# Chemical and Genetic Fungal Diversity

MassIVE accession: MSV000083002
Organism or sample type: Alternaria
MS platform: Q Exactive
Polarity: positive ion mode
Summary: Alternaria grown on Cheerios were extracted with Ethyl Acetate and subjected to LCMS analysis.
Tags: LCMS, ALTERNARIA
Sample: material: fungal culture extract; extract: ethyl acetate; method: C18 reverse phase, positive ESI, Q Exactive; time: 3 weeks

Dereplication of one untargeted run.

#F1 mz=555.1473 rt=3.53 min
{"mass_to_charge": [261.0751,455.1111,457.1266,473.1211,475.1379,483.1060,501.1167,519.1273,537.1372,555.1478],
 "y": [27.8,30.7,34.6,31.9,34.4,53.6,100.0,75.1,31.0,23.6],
 "ann": ["C14H13O5+","C27H19O7+","C27H21O7+ loss of CH6O5","C27H21O8+ loss of CH6O4","C27H23O8+ loss of CH4O4","C28H19O8+ loss of H8O4","C28H21O9+ loss of 3 H2O","C28H23O10+ loss of 2 H2O","C28H25O11+ loss of H2O","precursor"]}
ID: Likely formula C28H26O12 ([M+H]+, ion C28H27O12+).

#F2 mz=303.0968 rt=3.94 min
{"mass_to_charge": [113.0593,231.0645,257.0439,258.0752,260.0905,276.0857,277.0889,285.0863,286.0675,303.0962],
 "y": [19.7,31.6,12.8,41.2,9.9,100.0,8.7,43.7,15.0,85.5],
 "ann": ["C6H9O2+","C13H11O4+ loss of C2H4N2O","C14H9O5+ loss of CH6N2","C14H12NO4+ loss of CH3NO","C14H14NO4+ loss of HNCO","C14H14NO5+ loss of HCN","","C15H13N2O4+ loss of H2O","","precursor"]}
ID: Tentative composition C15H15N2O5+.

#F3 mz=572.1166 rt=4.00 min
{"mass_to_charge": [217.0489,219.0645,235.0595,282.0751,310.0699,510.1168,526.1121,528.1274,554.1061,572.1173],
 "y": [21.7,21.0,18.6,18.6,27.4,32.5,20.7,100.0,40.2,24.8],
 "ann": ["C12H9O4+","C12H11O4+","C12H11O5+","C16H12NO4+","C17H12NO5+","C29H20NO8+ loss of CH2O3","C29H20NO9+ loss of CH2O2","C29H22NO9+ loss of CO2","C30H20NO10+ loss of H2O","precursor"]}
ID: The ion is C30H22NO11+.
